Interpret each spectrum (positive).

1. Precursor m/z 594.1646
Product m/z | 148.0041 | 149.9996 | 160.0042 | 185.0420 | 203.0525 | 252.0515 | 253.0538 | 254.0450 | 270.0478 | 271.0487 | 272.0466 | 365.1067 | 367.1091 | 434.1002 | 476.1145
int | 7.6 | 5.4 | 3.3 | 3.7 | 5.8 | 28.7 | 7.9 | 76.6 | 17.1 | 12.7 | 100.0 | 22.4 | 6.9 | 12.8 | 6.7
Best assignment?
Unknown. RT 88 s.

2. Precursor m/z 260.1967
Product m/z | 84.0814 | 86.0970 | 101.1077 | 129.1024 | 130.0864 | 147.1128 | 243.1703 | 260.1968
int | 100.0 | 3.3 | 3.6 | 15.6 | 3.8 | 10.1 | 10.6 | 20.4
annotation | C5H10N+ | C5H12N+ | C5H13N2+ | C6H13N2O+ | C6H12NO2+ | C6H15N2O2+ | C12H23N2O3+ (loss of NH3) | C12H26N3O3+ precursor
Identity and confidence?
C12H25N3O3, seen as [M+H]+. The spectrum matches H-Lys-Leu-OH, CC(C)CC(NC(=O)C(N)CCCCN)C(=O)O (MSI level 2). Isomers are not excluded. Compound class: Carboxylic acids and derivatives. RT 97 s.

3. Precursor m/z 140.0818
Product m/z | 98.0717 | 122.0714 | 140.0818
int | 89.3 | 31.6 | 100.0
annotation | C4H8N3+ (loss of C2H2O) | C6H8N3+ (loss of H2O) | C6H10N3O+ precursor
What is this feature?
Ion formula C6H10N3O+; adduct and structure open. RT 98 s.

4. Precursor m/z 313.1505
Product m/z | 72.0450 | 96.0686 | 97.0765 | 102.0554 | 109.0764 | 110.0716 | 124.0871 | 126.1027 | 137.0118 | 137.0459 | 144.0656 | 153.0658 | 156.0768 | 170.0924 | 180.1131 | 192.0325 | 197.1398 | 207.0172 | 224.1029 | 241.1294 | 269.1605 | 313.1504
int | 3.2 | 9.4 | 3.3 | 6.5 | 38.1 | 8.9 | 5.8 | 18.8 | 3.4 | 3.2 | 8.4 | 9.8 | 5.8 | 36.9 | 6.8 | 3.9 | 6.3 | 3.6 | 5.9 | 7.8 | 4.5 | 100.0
annotation | C3H6NO+ | - | C5H9N2+ | C4H8NO2+ | C6H9N2+ | C5H8N3+ | C6H10N3+ | C6H12N3+ | - | C5H5N4O+ | C6H10NO3+ | C7H9N2O2+ | C6H10N3O2+ | C7H12N3O2+ | C9H14N3O+ | - | C9H17N4O+ | - | C10H14N3O3+ (loss of C3H7NO2) | C10H17N4O3+ (loss of C3H4O2) | C12H21N4O3+ (loss of CO2) | C13H21N4O5+ precursor
Which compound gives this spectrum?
Likely formula C13H20N4O5 ([M+H]+, ion C13H21N4O5+). Class: Peptidomimetics. RT 99 s.
Ranked candidates for C13H20N4O5 [M+H]+: 15% CC(O)C(=O)NCCC(=O)NC(Cc1cncn1C)C(=O)O (in silico); 4% CC(NCCC(=O)NC(Cc1cncn1C)C(=O)O)C(=O)O; 81% something else

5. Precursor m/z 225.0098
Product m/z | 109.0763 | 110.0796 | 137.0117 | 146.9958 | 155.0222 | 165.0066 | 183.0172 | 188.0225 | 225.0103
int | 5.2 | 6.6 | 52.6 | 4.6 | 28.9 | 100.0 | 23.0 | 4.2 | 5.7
annotation | C6H9N2+ | - | C4H6KN2O+ (loss of C3H4OS) | C5H4KN2O+ (loss of C2H6OS) | C4H8KN2O2+ (loss of C3H2S) | C5H6KN2O2+ (loss of C2H4S) | - | - | C7H10KN2O2S+ precursor
Identity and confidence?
Best ion formula, uncertain: C7H10KN2O2S+. RT 99 s.

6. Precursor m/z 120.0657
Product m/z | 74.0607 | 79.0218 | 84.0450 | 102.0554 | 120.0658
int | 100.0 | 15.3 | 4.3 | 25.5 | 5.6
annotation | C3H8NO+ (loss of CH2O2) | - | C4H6NO+ (loss of 2 H2O) | C4H8NO2+ (loss of H2O) | C4H10NO3+ precursor
Best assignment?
Likely formula C4H9NO3 ([M+H]+, ion C4H10NO3+). Class: Carboxylic acids and derivatives. RT 100 s.
Ranked candidates for C4H9NO3 [M+H]+: 16% threonine, CC(O)C(N)C(=O)O; 84% something else

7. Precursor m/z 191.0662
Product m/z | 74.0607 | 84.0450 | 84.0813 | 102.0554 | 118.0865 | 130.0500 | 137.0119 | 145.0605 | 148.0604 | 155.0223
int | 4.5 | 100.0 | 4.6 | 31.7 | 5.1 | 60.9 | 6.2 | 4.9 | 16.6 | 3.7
annotation | C3H8NO+ | C4H6NO+ | C5H10N+ | C4H8NO2+ (loss of C2H3NO3) | - | C5H8NO3+ (loss of CH3NO2) | - | C5H9N2O3+ (loss of CH2O2) | C5H10NO4+ (loss of HNCO) | -
What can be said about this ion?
Likely formula C6H10N2O5 ([M+H]+, ion C6H11N2O5+). Class: Carboxylic acids and derivatives. RT 100 s.
Ranked candidates for C6H10N2O5 [M+H]+: 42% N-carbamyl-glutamine, NC(=O)NC(CCC(=O)O)C(=O)O; 4% 2-amino-5-carbamoyloxy-5-oxopentanoic acid, NC(=O)OC(=O)CCC(N)C(=O)O; 54% something else

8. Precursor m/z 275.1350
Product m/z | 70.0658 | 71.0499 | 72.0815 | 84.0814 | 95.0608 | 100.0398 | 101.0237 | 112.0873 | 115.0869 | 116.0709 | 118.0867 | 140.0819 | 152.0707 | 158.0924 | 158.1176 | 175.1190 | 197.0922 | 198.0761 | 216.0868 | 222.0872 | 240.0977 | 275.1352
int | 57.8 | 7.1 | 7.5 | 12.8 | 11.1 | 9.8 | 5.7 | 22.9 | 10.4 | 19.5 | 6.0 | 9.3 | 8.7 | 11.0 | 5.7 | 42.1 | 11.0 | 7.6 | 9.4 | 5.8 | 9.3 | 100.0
annotation | C4H8N+ | - | - | - | C5H7N2+ | - | - | C5H10N3+ | - | C5H10NO2+ | - | C6H10N3O+ | - | C6H12N3O2+ | - | C6H15N4O2+ | C9H13N2O3+ (loss of CH6N2O2) | C9H12NO4+ (loss of CH7N3O) | C9H14NO5+ (loss of CH5N3) | C10H12N3O3+ (loss of 2 H2O + NH3) | C10H14N3O4+ (loss of H2O + NH3) | C10H19N4O5+ precursor
Best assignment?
Tentative: 5-carbamimidamido-2-(3-carboxypropanoylamino)pentanoic acid (C10H18N4O5, [M+H]+), N=C(N)NCCCC(NC(=O)CCC(=O)O)C(=O)O, or a close isomer. (Carboxylic acids and derivatives). RT 101 s.

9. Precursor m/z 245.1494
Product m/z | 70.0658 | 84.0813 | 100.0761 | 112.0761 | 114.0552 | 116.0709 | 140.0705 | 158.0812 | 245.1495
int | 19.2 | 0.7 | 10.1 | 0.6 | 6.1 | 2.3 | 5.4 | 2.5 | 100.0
annotation | C4H8N+ | - | C5H10NO+ | - | C5H8NO2+ | C5H10NO2+ | C7H10NO2+ | C7H12NO3+ (loss of C4H9NO) | C11H21N2O4+ precursor
What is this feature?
Likely formula C11H21N2O4 ([M]+, ion C11H21N2O4+). Class: Carboxylic acids and derivatives. RT 101 s.
Ranked candidates for C11H21N2O4 [M]+: 18% C[N+](C)(C)C(CO)C(=O)N1CCCC1C(=O)O (in silico); 82% something else

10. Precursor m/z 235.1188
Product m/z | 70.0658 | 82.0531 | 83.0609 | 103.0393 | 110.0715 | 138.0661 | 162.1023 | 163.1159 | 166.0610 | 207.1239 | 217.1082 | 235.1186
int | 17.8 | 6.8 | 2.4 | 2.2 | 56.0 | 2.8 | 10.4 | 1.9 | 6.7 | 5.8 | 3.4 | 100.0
annotation | C4H8N+ | - | C4H7N2+ | - | C5H8N3+ | C6H8N3O+ (loss of C5H7NO) | C9H12N3+ (loss of C2H3NO2) | - | C7H8N3O2+ (loss of C4H7N) | C10H15N4O+ (loss of CO) | C11H13N4O+ (loss of H2O) | C11H15N4O2+ precursor
Which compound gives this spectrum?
Ion formula C11H15N4O2+; adduct and structure open. RT 102 s.

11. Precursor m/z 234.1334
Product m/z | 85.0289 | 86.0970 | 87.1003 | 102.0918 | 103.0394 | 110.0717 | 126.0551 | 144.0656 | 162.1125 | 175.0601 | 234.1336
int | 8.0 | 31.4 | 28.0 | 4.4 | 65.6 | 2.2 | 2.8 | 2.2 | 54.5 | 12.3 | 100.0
annotation | C4H5O2+ | C5H12N+ | - | C5H12NO+ | C4H7O3+ | - | C6H8NO2+ | - | C7H16NO3+ (loss of C3H4O2) | C7H11O5+ (loss of C3H9N) | C10H20NO5+ precursor
What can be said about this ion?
Ion formula C10H20NO5+; adduct and structure open. RT 103 s.

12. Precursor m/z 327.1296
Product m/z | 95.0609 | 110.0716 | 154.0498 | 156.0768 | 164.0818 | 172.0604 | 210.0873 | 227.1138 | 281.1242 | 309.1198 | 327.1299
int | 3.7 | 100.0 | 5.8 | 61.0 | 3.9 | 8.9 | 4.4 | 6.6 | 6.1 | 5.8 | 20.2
annotation | C5H7N2+ | C5H8N3+ | - | C6H10N3O2+ | - | C7H10NO4+ | C9H12N3O3+ | - | C12H17N4O4+ (loss of CH2O2) | C13H17N4O5+ (loss of H2O) | C13H19N4O6+ precursor
Which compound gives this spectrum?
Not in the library, but it fragments like N-Acetylhistidine (CC(=O)NC(Cc1cnc[nH]1)C(=O)O) offset by +129.0426 = +C5H7NO3. Likely C13H18N4O6, observed as [M+H]+. The link is tentative. RT 103 s.

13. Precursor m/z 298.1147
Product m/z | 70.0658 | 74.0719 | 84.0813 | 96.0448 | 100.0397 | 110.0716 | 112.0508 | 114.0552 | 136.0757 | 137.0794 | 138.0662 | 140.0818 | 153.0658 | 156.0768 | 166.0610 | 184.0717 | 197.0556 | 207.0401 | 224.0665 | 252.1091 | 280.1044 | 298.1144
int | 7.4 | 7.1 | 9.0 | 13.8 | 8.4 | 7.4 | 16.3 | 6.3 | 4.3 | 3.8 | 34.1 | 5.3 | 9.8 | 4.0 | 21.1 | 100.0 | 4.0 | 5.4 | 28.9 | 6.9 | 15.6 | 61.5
annotation | C4H8N+ | - | C5H10N+ | C5H6NO+ | C4H6NO2+ | C5H8N3+ | C4H6N3O+ | C5H8NO2+ | C8H10NO+ | - | C6H8N3O+ | C6H10N3O+ | C7H9N2O2+ | C6H10N3O2+ | C7H8N3O2+ | C7H10N3O3+ | C8H9N2O4+ | C9H7N2O4+ (loss of C2H9N3O) | C9H10N3O4+ (loss of C2H6N2O) | C10H14N5O3+ (loss of CH2O2) | C11H14N5O4+ (loss of H2O) | C11H16N5O5+ precursor
Which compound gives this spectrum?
Level 4: C11H16N5O5+. RT 103 s.

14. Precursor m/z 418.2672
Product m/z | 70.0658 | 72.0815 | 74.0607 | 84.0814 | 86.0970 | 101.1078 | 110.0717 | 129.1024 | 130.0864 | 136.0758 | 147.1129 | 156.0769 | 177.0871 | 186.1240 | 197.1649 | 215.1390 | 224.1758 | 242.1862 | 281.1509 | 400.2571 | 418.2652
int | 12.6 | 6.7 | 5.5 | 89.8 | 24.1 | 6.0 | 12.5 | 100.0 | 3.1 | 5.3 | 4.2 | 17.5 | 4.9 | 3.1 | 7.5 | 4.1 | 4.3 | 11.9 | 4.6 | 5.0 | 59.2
annotation | C4H8N+ | C4H10N+ | C3H8NO+ | C5H10N+ | C5H12N+ | C5H13N2+ | C5H8N3+ | C6H13N2O+ | - | C8H10NO+ | C6H15N2O2+ | C6H10N3O2+ | C6H13N2O4+ | - | C11H21N2O+ | C10H19N2O3+ | C12H22N3O+ | C12H24N3O2+ | - | C18H34N5O5+ (loss of H2O) | C18H36N5O6+ precursor
What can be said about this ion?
Likely formula C18H35N5O6 ([M+H]+, ion C18H36N5O6+). RT 105 s.

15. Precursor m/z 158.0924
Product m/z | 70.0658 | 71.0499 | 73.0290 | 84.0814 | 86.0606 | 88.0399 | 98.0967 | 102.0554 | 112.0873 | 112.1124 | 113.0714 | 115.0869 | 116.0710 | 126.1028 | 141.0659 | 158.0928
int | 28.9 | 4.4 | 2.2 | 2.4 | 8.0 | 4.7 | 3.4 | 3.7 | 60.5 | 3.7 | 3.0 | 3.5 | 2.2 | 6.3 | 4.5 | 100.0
annotation | C4H8N+ (loss of C2H4N2O2) | C4H7O+ (loss of C2H5N3O) | - | - | C4H8NO+ (loss of C2H4N2O) | C3H6NO2+ (loss of C3H6N2) | - | C4H8NO2+ (loss of C2H4N2) | C5H10N3+ (loss of CH2O2) | - | C5H9N2O+ (loss of CH3NO) | C5H11N2O+ (loss of HNCO) | - | - | C6H9N2O2+ (loss of NH3) | C6H12N3O2+ precursor
Which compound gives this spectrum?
Likely formula C6H11N3O2 ([M+H]+, ion C6H12N3O2+). RT 106 s.
Ranked candidates for C6H11N3O2 [M+H]+: 25% 2-amino-5-(cyanoamino)pentanoic acid, N#CNCCCC(N)C(=O)O; 23% NC1=NCCCC(C(=O)O)N1; 4% 2-amino-2-(propyliminomethylimino)acetic acid, CCCN=CN=C(N)C(=O)O; 48% something else

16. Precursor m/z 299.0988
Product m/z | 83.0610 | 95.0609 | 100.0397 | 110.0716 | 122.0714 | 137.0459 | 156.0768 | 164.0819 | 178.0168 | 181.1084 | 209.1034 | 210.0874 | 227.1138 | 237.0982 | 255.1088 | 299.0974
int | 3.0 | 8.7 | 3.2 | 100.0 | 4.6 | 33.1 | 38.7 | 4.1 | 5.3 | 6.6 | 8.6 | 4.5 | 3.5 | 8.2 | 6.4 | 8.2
annotation | - | C5H7N2+ | - | C5H8N3+ | C6H8N3+ | C5H5N4O+ | C6H10N3O2+ | C8H10N3O+ | - | C8H13N4O+ | C9H13N4O2+ (loss of C2H2O4) | C9H12N3O3+ (loss of C2H3NO3) | - | C10H13N4O3+ (loss of CH2O3) | C10H15N4O4+ (loss of CO2) | C11H15N4O6+ precursor
Identity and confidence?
Likely formula C11H14N4O6 ([M+H]+, ion C11H15N4O6+). Class: Peptidomimetics. RT 106 s.
Ranked candidates for C11H14N4O6 [M+H]+: 21% O=C(CCNC(=O)C(=O)O)NC(Cc1cnc[nH]1)C(=O)O (in silico); 79% something else

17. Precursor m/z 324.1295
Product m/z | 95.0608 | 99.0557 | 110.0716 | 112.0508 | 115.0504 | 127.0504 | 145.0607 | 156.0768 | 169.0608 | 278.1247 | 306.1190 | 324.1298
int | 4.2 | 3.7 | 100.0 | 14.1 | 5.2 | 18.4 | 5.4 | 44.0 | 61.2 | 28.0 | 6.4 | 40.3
annotation | C5H7N2+ | - | C5H8N3+ | C4H6N3O+ | C4H7N2O2+ | C5H7N2O2+ | C5H9N2O3+ | C6H10N3O2+ | C7H9N2O3+ | C12H16N5O3+ (loss of CH2O2) | C13H16N5O4+ (loss of H2O) | C13H18N5O5+ precursor
What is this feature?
Likely formula C13H17N5O5 ([M+H]+, ion C13H18N5O5+). Class: Carboxylic acids and derivatives. RT 107 s.

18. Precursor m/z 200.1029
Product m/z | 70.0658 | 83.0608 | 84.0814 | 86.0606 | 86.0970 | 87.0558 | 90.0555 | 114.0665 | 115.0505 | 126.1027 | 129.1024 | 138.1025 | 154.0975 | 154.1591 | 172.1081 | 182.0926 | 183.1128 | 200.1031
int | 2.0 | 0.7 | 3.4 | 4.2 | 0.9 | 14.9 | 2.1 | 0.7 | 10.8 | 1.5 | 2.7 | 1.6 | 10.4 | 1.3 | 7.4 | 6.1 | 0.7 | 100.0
annotation | C4H8N+ | C4H7N2+ | C5H10N+ | C4H8NO+ | C5H12N+ | C3H7N2O+ | C3H8NO2+ | C4H8N3O+ (loss of C4H6O2) | C4H7N2O2+ (loss of C4H7NO) | C6H12N3+ (loss of C2H2O3) | C6H13N2O+ (loss of C2HNO2) | C7H12N3+ (loss of CH2O3) | C7H12N3O+ (loss of CH2O2) | - | C7H14N3O2+ (loss of CO) | C8H12N3O2+ (loss of H2O) | - | C8H14N3O3+ precursor
What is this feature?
Ion formula C8H14N3O3+; adduct and structure open. Class: Carboxylic acids and derivatives. RT 109 s.
Ranked candidates for C8H13N3O3 [M+H]+: 5% 4-(2-imino-3-methyl-5-oxoimidazolidin-1-yl)butanoic acid, CN1CC(=O)N(CCCC(=O)O)C1=N; 5% CC=CC(=O)NC(=N)N(C)CC(=O)O (in silico); 90% something else

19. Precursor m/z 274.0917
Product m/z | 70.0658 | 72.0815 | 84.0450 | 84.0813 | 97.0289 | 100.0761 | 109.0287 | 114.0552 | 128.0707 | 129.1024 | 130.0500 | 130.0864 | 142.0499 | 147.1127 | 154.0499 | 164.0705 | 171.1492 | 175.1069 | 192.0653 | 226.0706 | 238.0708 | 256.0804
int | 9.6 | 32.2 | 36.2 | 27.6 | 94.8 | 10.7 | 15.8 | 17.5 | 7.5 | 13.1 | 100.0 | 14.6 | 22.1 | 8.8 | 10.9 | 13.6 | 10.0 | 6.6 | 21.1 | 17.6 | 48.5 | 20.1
annotation | C4H8N+ | C4H10N+ | C4H6NO+ | C5H10N+ | C5H5O2+ | C5H10NO+ | C6H5O2+ | C5H8NO2+ | C6H10NO2+ | - | C5H8NO3+ | C6H12NO2+ | C6H8NO3+ | - | C7H8NO3+ | C9H10NO2+ | - | - | C10H10NO3+ (loss of CH6O4) | C10H12NO5+ (loss of CH4O2) | C11H12NO5+ (loss of 2 H2O) | -
Annotation?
Ion formula C11H16NO7+; adduct and structure open. Class: Carboxylic acids and derivatives. RT 110 s.
Ranked candidates for C11H17NO8 [M+H-H2O]+: 12% N-Fructosyl pyroglutamate, O=C(O)C1CCC(=O)N1CC1(O)OC(CO)C(O)C1O; 7% O=C(O)C1CCC(=O)N1CC1(O)OCC(O)C(O)C1O; 4% O=C(CN1C(=O)CCC1C(=O)O)C(O)C(O)C(O)CO; 77% something else

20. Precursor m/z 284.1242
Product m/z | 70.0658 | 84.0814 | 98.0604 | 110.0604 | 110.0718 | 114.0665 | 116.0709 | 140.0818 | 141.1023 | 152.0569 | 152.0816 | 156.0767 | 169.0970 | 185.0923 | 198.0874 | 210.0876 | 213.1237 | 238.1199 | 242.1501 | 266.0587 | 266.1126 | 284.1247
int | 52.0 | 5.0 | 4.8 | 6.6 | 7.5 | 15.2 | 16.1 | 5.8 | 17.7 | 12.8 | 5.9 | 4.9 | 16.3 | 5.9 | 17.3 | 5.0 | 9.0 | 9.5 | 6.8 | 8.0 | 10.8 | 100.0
annotation | C4H8N+ | C5H10N+ | C5H8NO+ | C6H8NO+ | C5H8N3+ | C4H8N3O+ | C5H10NO2+ | C6H10N3O+ | C7H13N2O+ | - | C7H10N3O+ | C6H10N3O2+ | C8H13N2O2+ | C8H13N2O3+ (loss of C4H5NO2) | C8H12N3O3+ (loss of C4H6O2) | C9H12N3O3+ (loss of C3H6O2) | C10H17N2O3+ (loss of C2HNO2) | C11H16N3O3+ (loss of CH2O2) | - | - | - | C12H18N3O5+ precursor
Identity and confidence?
Likely formula C12H17N3O5 ([M+H]+, ion C12H18N3O5+). RT 112 s.
Ranked candidates for C12H17N3O5 [M+H]+: 41% Cyclopetide 2, O=C(O)CCC1N=C(O)C2CCCN2C(=O)CN=C1O; 15% O=C1CCC(C(=O)NCC(=O)N2CCCC2C(=O)O)N1; 44% something else

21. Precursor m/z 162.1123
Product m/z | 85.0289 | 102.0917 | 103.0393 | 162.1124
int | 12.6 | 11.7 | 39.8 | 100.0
annotation | C4H5O2+ (loss of C3H11NO) | C5H12NO+ (loss of C2H4O2) | C4H7O3+ (loss of C3H9N) | C7H16NO3+ precursor
Best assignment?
Ion formula C7H16NO3+; adduct and structure open. RT 115 s.

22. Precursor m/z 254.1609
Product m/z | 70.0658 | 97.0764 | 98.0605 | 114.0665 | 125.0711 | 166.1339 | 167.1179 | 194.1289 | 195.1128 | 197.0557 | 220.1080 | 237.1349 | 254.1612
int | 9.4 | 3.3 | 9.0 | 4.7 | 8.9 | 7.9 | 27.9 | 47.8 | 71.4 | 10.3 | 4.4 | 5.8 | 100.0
annotation | C4H8N+ | C5H9N2+ | C5H8NO+ | C4H8N3O+ | C6H9N2O+ | C9H16N3+ (loss of C2H4N2O2) | C9H15N2O+ (loss of C2H5N3O) | C10H16N3O+ (loss of CH4N2O) | C10H15N2O2+ (loss of CH5N3) | - | - | C11H17N4O2+ (loss of NH3) | C11H20N5O2+ precursor
What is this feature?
Ion formula C11H20N5O2+; adduct and structure open. Class: Carboxylic acids and derivatives. RT 115 s.

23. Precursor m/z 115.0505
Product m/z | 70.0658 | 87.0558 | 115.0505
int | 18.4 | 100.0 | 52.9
annotation | - | C3H7N2O+ (loss of CO) | C4H7N2O2+ precursor
Annotation?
Likely formula C4H6N2O2 ([M+H]+, ion C4H7N2O2+). RT 116 s.
Ranked candidates for C4H6N2O2 [M+H]+: 19% 2,5-Diketopiperazine, OC1=NCC(O)=NC1; 6% 5-hydroxy-3-methyl-1H-imidazol-2-one, Cn1cc(O)[nH]c1=O; 75% something else

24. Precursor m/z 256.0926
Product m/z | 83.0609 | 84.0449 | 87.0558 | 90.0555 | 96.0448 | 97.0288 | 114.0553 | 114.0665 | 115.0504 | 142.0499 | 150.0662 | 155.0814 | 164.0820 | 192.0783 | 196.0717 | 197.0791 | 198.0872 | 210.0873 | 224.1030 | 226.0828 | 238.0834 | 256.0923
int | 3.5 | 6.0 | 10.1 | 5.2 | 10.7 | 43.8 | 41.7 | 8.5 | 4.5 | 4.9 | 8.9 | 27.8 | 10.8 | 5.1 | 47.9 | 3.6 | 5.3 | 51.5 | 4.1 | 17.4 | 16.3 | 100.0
annotation | C4H7N2+ | C4H6NO+ | C3H7N2O+ | C3H8NO2+ | C5H6NO+ | C5H5O2+ | C5H8NO2+ | C4H8N3O+ | C4H7N2O2+ | C6H8NO3+ | C7H8N3O+ | C7H11N2O2+ | C8H10N3O+ (loss of C2H4O4) | - | C8H10N3O3+ (loss of C2H4O2) | - | C8H12N3O3+ (loss of C2H2O2) | C9H12N3O3+ (loss of CH2O2) | - | C9H12N3O4+ (loss of CH2O) | C10H12N3O4+ (loss of H2O) | C10H14N3O5+ precursor
Which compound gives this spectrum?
Ion formula C10H14N3O5+; adduct and structure open. RT 116 s.

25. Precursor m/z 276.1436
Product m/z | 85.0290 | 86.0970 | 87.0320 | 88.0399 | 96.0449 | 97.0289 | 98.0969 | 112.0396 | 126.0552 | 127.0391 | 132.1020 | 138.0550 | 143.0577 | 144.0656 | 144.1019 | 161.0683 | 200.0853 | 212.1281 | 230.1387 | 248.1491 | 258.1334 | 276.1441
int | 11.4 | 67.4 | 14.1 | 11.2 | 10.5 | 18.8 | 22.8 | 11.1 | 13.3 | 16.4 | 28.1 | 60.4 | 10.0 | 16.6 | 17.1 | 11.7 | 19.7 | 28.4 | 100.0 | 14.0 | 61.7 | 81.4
annotation | C4H5O2+ | C5H12N+ | - | C3H6NO2+ | C5H6NO+ | C5H5O2+ | C6H12N+ | C5H6NO2+ | C6H8NO2+ | C6H7O3+ | C6H14NO2+ | C7H8NO2+ | - | C6H10NO3+ | C7H14NO2+ | - | - | C11H18NO3+ (loss of CH2O2 + H2O) | C11H20NO4+ (loss of CH2O2) | C11H22NO5+ (loss of CO) | C12H20NO5+ (loss of H2O) | C12H22NO6+ precursor
Best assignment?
Ion formula C12H22NO6+; adduct and structure open. RT 119 s.

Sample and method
Acquired on: Q Exactive
Run type: medium control
Extract: methanol
Medium: SY
Data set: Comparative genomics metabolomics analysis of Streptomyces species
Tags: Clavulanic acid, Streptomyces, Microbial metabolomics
